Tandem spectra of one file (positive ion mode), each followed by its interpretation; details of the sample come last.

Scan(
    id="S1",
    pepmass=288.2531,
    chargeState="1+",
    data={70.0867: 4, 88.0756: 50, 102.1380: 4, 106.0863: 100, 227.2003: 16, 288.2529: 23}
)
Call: Lauryl diethanolamide, CCCCCCCCCCCC(=O)N(CCO)CCO or a close isomer (C16H33NO3, [M+H]+). Estimated probability 0.99. Retention 14.2 min.
Fragment ions: 88.0756 C4H10NO+; 106.0863 C4H12NO2+; 227.2003 C14H27O2+; 288.2529 precursor
Chance of each structure for C16H33NO3 [M+H]+: Lauryl diethanolamide, CCCCCCCCCCCC(=O)N(CCO)CCO 14%; not listed 86%

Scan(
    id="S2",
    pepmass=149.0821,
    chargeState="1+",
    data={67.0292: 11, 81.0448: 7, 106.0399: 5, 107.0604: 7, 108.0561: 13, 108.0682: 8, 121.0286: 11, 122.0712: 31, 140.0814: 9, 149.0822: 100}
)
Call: The ion is C7H9N4+. Estimated probability 1.00. Retention 15.0 min.
Fragment ions: 67.0292 C3H3N2+; 81.0448 C4H5N2+; 106.0399 C5H4N3+; 107.0604 C6H7N2+; 108.0561 C5H6N3+; 108.0682 C6H8N2+•; 122.0712 C6H8N3+; 149.0822 precursor

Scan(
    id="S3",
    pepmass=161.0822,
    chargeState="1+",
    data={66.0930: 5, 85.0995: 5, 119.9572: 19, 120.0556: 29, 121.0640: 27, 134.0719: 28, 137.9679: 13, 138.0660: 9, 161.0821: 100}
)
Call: The ion is C8H9N4+. Estimated probability 1.00. Retention 15.1 min.
Fragment ions: 120.0556 C6H6N3+; 121.0640 C6H7N3+•; 134.0719 C7H8N3+; 161.0821 precursor

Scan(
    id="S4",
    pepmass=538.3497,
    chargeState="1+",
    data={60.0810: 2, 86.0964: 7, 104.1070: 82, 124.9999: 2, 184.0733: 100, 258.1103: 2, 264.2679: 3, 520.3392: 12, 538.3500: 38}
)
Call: Lipid LPC 18:1;O (C26H52NO8P, [M+H]+); chains and positions are not fixed. Estimated probability 0.91. Retention 14.3 min.
Fragment ions: 86.0964 C5H12N+; 104.1070 C5H14NO+; 184.0733 C5H15NO4P+; 520.3392 C26H51NO7P+; 538.3500 precursor

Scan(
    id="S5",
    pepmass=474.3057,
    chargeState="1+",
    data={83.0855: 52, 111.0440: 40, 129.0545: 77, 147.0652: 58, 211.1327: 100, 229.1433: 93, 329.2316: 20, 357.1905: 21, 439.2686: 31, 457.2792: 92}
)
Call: The ion is C24H44NO8+. Estimated probability 0.97. Retention 14.7 min.
Fragment ions: 83.0855 C6H11+; 111.0440 C6H7O2+; 129.0545 C6H9O3+; 147.0652 C6H11O4+; 211.1327 C12H19O3+; 229.1433 C12H21O4+; 329.2316 C18H33O5+; 357.1905 C18H29O7+; 439.2686 C24H39O7+; 457.2792 C24H41O8+

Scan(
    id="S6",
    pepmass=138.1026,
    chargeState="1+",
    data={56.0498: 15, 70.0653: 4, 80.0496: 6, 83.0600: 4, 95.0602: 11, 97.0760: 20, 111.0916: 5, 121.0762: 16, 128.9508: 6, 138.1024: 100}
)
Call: The ion is C7H12N3+. Estimated probability 0.98. Retention 14.4 min.
Fragment ions: 56.0498 C3H6N+; 70.0653 C4H8N+; 80.0496 C5H6N+; 83.0600 C4H7N2+; 95.0602 C5H7N2+; 97.0760 C5H9N2+; 111.0916 C6H11N2+; 121.0762 C7H9N2+; 138.1024 precursor

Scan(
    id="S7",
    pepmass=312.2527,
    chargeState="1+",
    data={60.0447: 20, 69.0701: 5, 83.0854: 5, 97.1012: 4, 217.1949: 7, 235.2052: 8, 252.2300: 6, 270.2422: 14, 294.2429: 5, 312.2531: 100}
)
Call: The ion is C18H34NO3+. Estimated probability 0.99. Retention 14.6 min.
Fragment ions: 60.0447 C2H6NO+; 69.0701 C5H9+; 83.0854 C6H11+; 97.1012 C7H13+; 217.1949 C16H25+; 235.2052 C16H27O+; 270.2422 C16H32NO2+; 294.2429 C18H32NO2+; 312.2531 precursor

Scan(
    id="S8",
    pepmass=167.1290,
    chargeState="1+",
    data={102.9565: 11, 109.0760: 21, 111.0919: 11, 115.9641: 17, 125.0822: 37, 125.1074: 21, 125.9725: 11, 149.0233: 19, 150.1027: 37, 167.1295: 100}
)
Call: The ion is C8H15N4+. Estimated probability 0.99. Retention 14.1 min.
Fragment ions: 109.0760 C6H9N2+; 111.0919 C6H11N2+; 125.0822 C5H9N4+; 125.1074 C7H13N2+; 150.1027 C8H12N3+; 167.1295 precursor

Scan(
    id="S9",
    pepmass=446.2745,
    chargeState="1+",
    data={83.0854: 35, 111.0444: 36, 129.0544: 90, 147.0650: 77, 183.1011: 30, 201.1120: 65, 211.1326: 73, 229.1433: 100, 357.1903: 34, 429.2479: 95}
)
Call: Ion C22H40NO8+, likely [M+NH4]+ of C22H36O8; structure open. Estimated probability 0.90. Retention 14.4 min.
Fragment ions: 83.0854 C6H11+; 111.0444 C6H7O2+; 129.0544 C6H9O3+; 147.0650 C6H11O4+; 183.1011 C10H15O3+; 201.1120 C10H17O4+; 211.1326 C12H19O3+; 229.1433 C12H21O4+; 357.1903 C18H29O7+; 429.2479 C22H37O8+
Chance of each structure for C22H36O8 [M+NH4]+: O=C1CCCCC(=O)OCCCCOC(=O)CCCCC(=O)OCCCCCCO1 (in silico) 9%; CC1(C)COC(=O)CCCCC(=O)OCC(C)(C)COC(=O)CCCCC(=O)OC1 4%; O=C1CCCCCCC(=O)OCCCCOC(=O)CCCCC(=O)OCCCCO1 (in silico) 3%; not listed 84%

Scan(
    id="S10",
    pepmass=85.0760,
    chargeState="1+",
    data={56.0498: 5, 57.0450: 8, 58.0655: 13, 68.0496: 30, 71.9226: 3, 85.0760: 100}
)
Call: The ion is C4H9N2+. Estimated probability 1.00. Retention 14.4 min.
Fragment ions: 56.0498 C3H6N+; 57.0450 C2H5N2+; 58.0655 C3H8N+; 68.0496 C4H6N+; 85.0760 precursor
Chance of each structure for C4H8N2 [M+H]+: 4-aminobutanenitrile, N#CCCCN 11%; 2-methylpropane-1,3-diimine, CC(C=N)C=N 4%; not listed 85%

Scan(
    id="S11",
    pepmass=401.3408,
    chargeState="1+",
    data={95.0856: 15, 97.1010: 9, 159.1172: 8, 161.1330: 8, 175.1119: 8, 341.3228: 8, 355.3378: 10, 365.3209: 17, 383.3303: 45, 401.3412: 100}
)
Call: The ion is C27H45O2+. Estimated probability 1.00. Retention 14.6 min.
Fragment ions: 95.0856 C7H11+; 97.1010 C7H13+; 159.1172 C12H15+; 161.1330 C12H17+; 175.1119 C12H15O+; 365.3209 C27H41+; 383.3303 C27H43O+; 401.3412 precursor

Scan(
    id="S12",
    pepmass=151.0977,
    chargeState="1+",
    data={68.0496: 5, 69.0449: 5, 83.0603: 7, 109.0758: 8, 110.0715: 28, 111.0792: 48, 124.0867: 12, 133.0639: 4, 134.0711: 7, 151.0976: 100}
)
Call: The ion is C7H11N4+. Estimated probability 1.00. Retention 14.5 min.
Fragment ions: 68.0496 C4H6N+; 69.0449 C3H5N2+; 83.0603 C4H7N2+; 109.0758 C6H9N2+; 110.0715 C5H8N3+; 124.0867 C6H10N3+; 134.0711 C7H8N3+; 151.0976 precursor

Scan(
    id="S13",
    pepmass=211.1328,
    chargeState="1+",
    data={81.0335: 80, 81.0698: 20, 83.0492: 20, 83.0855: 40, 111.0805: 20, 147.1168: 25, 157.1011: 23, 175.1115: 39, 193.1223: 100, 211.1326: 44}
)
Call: The ion is C12H19O3+. Estimated probability 1.00. Retention 14.3 min.
Fragment ions: 81.0335 C5H5O+; 81.0698 C6H9+; 83.0492 C5H7O+; 83.0855 C6H11+; 111.0805 C7H11O+; 147.1168 C11H15+; 157.1011 C12H13+; 175.1115 C12H15O+; 193.1223 C12H17O2+; 211.1326 precursor

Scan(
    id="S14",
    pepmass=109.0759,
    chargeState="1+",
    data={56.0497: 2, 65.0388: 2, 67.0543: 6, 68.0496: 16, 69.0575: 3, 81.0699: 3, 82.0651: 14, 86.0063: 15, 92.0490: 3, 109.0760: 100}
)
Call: The ion is C6H9N2+. Likely class: Diazines. Estimated probability 1.00. Retention 15.2 min.
Fragment ions: 56.0497 C3H6N+; 65.0388 C5H5+; 67.0543 C5H7+; 68.0496 C4H6N+; 82.0651 C5H8N+; 92.0490 C6H6N+; 109.0760 precursor

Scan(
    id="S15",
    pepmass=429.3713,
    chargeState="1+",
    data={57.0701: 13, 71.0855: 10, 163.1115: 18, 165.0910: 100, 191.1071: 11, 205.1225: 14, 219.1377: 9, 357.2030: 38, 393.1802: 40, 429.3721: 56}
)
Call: The ion is C29H49O2+. Estimated probability 0.99. Retention 14.3 min.
Fragment ions: 57.0701 C4H9+; 71.0855 C5H11+; 163.1115 C11H15O+; 165.0910 C10H13O2+; 191.1071 C12H15O2+; 205.1225 C13H17O2+; 219.1377 C14H19O2+; 429.3721 precursor
Chance of each structure: Cc1c(C)c2c(c(C)c1O)C=CC(C)(CCCC(C)CCCC(C)CCCC(C)C)O2 as [M+H]+ 12%; Tocopherylquinone, CC1=C(C)C(=O)C(CCC(C)(O)CCCC(C)CCCC(C)CCCC(C)C)=C(C)C1=O as [M+H-H2O]+ 9%; Cc1c(C)c2c(c(C)c1O)CCC(C)(CCCC(C)CCCC(C)CCCC(C)(C)O)O2 as [M+H-H2O]+ 4%; 13-hydroxy-alpha-tocopherol, Cc1c(C)c2c(c(C)c1O)CCC(C)(CCCC(C)CCCC(C)CCCC(C)CO)O2 as [M+H-H2O]+ 3%; not listed 72%

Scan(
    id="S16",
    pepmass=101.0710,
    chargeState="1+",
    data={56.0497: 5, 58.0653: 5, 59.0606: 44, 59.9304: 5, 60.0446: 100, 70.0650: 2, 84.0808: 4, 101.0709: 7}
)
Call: The ion is C4H9N2O+. Estimated probability 1.00. Retention 15.2 min.
Fragment ions: 56.0497 C3H6N+; 58.0653 C3H8N+; 59.0606 C2H7N2+; 60.0446 C2H6NO+; 101.0709 precursor

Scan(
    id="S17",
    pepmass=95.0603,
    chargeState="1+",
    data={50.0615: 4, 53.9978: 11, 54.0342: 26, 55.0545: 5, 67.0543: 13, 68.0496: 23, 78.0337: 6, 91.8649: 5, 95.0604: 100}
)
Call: The ion is C5H7N2+. Estimated probability 1.00. Retention 15.1 min.
Fragment ions: 54.0342 C3H4N+; 55.0545 C4H7+; 68.0496 C4H6N+; 78.0337 C5H4N+; 95.0604 precursor

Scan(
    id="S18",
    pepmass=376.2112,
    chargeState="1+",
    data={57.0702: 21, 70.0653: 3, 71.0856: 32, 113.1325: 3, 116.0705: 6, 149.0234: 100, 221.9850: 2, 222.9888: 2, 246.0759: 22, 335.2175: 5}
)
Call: Tentative composition C21H30NO5+. Estimated probability 0.90. Retention 14.3 min.
Fragment ions: 57.0702 C4H9+; 71.0856 C5H11+; 116.0705 C5H10NO2+; 149.0234 C8H5O3+; 246.0759 C13H12NO4+

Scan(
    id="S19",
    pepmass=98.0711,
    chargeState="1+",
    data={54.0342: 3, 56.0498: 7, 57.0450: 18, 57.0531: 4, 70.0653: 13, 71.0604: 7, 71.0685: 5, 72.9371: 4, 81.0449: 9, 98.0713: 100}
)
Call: The ion is C4H8N3+. Estimated probability 1.00. Retention 14.9 min.
Fragment ions: 54.0342 C3H4N+; 56.0498 C3H6N+; 57.0450 C2H5N2+; 71.0604 C3H7N2+; 81.0449 C4H5N2+; 98.0713 precursor

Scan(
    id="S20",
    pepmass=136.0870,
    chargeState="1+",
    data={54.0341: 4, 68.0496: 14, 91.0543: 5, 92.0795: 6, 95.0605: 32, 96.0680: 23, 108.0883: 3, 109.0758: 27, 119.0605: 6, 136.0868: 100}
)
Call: The ion is C7H10N3+. Estimated probability 1.00. Retention 14.2 min.
Fragment ions: 54.0341 C3H4N+; 68.0496 C4H6N+; 95.0605 C5H7N2+; 109.0758 C6H9N2+; 119.0605 C7H7N2+; 136.0868 precursor

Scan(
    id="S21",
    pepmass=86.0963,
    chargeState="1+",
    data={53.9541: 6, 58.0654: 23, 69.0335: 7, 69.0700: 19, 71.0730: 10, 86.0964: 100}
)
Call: Ion C5H12N+, likely [M+H]+ of C5H11N; structure open. Estimated probability 0.94. Retention 15.1 min.
Fragment ions: 58.0654 C3H8N+; 69.0700 C5H9+; 86.0964 precursor
Chance of each structure for C5H11N [M+H]+: 2-ethyl-3-methylaziridine, CCC1NC1C 30%; Piperidine, C1CCNCC1 20%; 2-ethyl-1-methylaziridine, CCC1CN1C 8%; not listed 42%

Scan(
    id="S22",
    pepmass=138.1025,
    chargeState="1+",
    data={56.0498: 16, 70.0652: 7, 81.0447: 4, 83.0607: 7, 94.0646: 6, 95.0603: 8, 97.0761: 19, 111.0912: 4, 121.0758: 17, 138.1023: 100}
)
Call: The ion is C7H12N3+. Estimated probability 0.98. Retention 15.1 min.
Fragment ions: 56.0498 C3H6N+; 70.0652 C4H8N+; 81.0447 C4H5N2+; 83.0607 C4H7N2+; 94.0646 C6H8N+; 95.0603 C5H7N2+; 97.0761 C5H9N2+; 111.0912 C6H11N2+; 121.0758 C7H9N2+; 138.1023 precursor

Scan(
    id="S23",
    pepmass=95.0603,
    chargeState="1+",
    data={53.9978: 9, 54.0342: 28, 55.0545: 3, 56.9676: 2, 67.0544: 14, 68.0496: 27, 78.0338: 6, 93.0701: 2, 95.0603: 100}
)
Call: The ion is C5H7N2+. Estimated probability 1.00. Retention 14.4 min.
Fragment ions: 54.0342 C3H4N+; 55.0545 C4H7+; 68.0496 C4H6N+; 78.0338 C5H4N+; 95.0603 precursor

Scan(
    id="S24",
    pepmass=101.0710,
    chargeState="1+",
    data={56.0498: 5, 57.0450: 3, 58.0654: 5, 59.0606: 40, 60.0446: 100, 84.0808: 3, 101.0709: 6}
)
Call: The ion is C4H9N2O+. Estimated probability 1.00. Retention 14.4 min.
Fragment ions: 56.0498 C3H6N+; 58.0654 C3H8N+; 59.0606 C2H7N2+; 60.0446 C2H6NO+; 101.0709 precursor

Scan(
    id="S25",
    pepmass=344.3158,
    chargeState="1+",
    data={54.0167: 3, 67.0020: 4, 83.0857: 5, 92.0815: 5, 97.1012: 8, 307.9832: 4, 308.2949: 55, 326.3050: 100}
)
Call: Ion C20H42NO3+, likely [M+H]+ of C20H41NO3; structure open. Estimated probability 0.91. Retention 14.5 min.
Fragment ions: 83.0857 C6H11+; 97.1012 C7H13+; 308.2949 C20H38NO+; 326.3050 C20H40NO2+

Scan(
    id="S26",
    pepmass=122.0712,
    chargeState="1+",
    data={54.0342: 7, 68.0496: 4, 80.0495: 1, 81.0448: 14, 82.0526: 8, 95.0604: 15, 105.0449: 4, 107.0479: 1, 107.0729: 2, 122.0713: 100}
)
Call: The ion is C6H8N3+. Estimated probability 1.00. Retention 14.5 min.
Fragment ions: 54.0342 C3H4N+; 68.0496 C4H6N+; 80.0495 C5H6N+; 81.0448 C4H5N2+; 95.0604 C5H7N2+; 105.0449 C6H5N2+; 122.0713 precursor

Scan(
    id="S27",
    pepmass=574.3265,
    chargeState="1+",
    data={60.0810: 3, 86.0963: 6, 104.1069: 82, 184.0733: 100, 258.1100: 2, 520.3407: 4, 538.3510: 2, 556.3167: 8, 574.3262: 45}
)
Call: The ion is C26H54ClNO8P+. Estimated probability 0.90. Retention 14.1 min.
Fragment ions: 86.0963 C5H12N+; 104.1069 C5H14NO+; 520.3407 C26H51NO7P+; 556.3167 C26H52ClNO7P+; 574.3262 precursor
Chance of each structure for C26H54ClNO8P [M]+: CCCCCCCCC(O)C(Cl)CCCCCCCC(=O)OC(CO)CO[P+]([O-])(O)OCC[N+](C)(C)C 14%; not listed 86%

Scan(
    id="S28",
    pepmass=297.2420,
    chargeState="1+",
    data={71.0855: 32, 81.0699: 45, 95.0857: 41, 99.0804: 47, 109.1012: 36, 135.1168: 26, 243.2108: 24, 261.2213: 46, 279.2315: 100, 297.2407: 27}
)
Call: The ion is C18H33O3+. Estimated probability 1.00. Retention 14.2 min.
Fragment ions: 71.0855 C5H11+; 81.0699 C6H9+; 95.0857 C7H11+; 99.0804 C6H11O+; 109.1012 C8H13+; 135.1168 C10H15+; 243.2108 C18H27+; 261.2213 C18H29O+; 279.2315 C18H31O2+; 297.2407 precursor

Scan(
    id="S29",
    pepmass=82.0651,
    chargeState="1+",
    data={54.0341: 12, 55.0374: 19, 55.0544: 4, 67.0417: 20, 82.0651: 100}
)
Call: Ion C5H8N+, likely [M+H]+ of C5H7N; structure open. Estimated probability 0.91. Retention 14.4 min.
Fragment ions: 54.0341 C3H4N+; 55.0544 C4H7+; 82.0651 precursor

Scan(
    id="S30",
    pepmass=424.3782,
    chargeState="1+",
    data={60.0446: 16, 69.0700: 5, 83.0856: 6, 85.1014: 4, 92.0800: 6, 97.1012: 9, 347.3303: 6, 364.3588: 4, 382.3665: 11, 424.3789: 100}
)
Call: The ion is C26H50NO3+. Estimated probability 0.94. Retention 14.3 min.
Fragment ions: 60.0446 C2H6NO+; 69.0700 C5H9+; 83.0856 C6H11+; 85.1014 C6H13+; 97.1012 C7H13+; 347.3303 C24H43O+; 382.3665 C24H48NO2+; 424.3789 precursor

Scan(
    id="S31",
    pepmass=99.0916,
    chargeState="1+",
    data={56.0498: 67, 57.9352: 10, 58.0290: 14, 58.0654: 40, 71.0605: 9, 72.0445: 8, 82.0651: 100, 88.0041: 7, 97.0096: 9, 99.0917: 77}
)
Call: The ion is C5H11N2+. Estimated probability 1.00. Retention 14.2 min.
Fragment ions: 56.0498 C3H6N+; 58.0654 C3H8N+; 71.0605 C3H7N2+; 82.0651 C5H8N+; 99.0917 precursor

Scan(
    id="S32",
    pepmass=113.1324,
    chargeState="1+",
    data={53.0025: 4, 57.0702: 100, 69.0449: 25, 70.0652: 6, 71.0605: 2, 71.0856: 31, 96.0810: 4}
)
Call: The ion is C8H17+. Estimated probability 0.98. Retention 14.3 min.
Fragment ions: 57.0702 C4H9+; 71.0856 C5H11+

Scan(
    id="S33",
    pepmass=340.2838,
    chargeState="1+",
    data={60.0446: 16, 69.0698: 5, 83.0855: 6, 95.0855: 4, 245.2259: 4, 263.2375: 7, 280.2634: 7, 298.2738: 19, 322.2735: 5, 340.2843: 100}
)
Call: Ion C20H38NO3+, likely [M+H]+ of C20H37NO3; structure open. Likely class: Fatty Acyls. Estimated probability 0.79. Retention 15.2 min.
Fragment ions: 60.0446 C2H6NO+; 69.0698 C5H9+; 83.0855 C6H11+; 95.0855 C7H11+; 245.2259 C18H29+; 263.2375 C18H31O+; 280.2634 C18H34NO+; 298.2738 C18H36NO2+; 322.2735 C20H36NO2+; 340.2843 precursor

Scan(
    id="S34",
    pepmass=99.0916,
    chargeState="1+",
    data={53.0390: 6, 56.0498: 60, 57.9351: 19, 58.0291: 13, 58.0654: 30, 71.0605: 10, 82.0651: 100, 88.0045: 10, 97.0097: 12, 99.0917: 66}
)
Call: Ion C5H11N2+, likely [M+H]+ of C5H10N2; structure open. Estimated probability 0.75. Retention 14.8 min.
Fragment ions: 53.0390 C4H5+; 56.0498 C3H6N+; 58.0654 C3H8N+; 71.0605 C3H7N2+; 82.0651 C5H8N+; 99.0917 precursor

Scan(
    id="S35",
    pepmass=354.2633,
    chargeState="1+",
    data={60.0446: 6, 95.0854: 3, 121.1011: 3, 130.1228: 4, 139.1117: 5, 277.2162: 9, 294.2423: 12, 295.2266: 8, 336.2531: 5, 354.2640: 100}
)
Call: The ion is C20H36NO4+. Estimated probability 0.99. Retention 14.3 min.
Fragment ions: 60.0446 C2H6NO+; 95.0854 C7H11+; 121.1011 C9H13+; 130.1228 C7H16NO+; 139.1117 C9H15O+; 277.2162 C18H29O2+; 294.2423 C18H32NO2+; 295.2266 C18H31O3+; 336.2531 C20H34NO3+; 354.2640 precursor

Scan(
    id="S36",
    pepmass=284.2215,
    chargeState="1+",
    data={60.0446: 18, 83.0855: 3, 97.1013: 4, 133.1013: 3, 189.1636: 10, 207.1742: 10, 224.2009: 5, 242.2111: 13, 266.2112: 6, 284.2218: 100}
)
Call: The ion is C16H30NO3+. Estimated probability 0.99. Retention 14.2 min.
Fragment ions: 60.0446 C2H6NO+; 83.0855 C6H11+; 97.1013 C7H13+; 133.1013 C10H13+; 189.1636 C14H21+; 207.1742 C14H23O+; 224.2009 C14H26NO+; 242.2111 C14H28NO2+; 266.2112 C16H28NO2+; 284.2218 precursor

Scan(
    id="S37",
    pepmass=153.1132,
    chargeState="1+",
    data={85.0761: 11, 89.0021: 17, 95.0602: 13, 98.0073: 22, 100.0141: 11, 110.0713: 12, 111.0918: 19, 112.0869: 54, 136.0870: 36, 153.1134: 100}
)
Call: The ion is C7H13N4+. Estimated probability 1.00. Retention 15.0 min.
Fragment ions: 85.0761 C4H9N2+; 95.0602 C5H7N2+; 110.0713 C5H8N3+; 111.0918 C6H11N2+; 112.0869 C5H10N3+; 136.0870 C7H10N3+; 153.1134 precursor

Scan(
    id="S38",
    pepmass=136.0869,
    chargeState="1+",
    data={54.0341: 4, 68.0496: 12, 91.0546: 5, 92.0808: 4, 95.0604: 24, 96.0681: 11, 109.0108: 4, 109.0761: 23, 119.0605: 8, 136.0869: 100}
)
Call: The ion is C7H10N3+. Estimated probability 1.00. Retention 14.6 min.
Fragment ions: 54.0341 C3H4N+; 68.0496 C4H6N+; 95.0604 C5H7N2+; 109.0761 C6H9N2+; 119.0605 C7H7N2+; 136.0869 precursor

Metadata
Source: Homo sapiens
Preparation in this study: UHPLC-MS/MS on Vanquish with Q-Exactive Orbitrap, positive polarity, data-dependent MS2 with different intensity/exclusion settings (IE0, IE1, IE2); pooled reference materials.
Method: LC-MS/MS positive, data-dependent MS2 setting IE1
Material: serum (reference material SRM 909c)
Study: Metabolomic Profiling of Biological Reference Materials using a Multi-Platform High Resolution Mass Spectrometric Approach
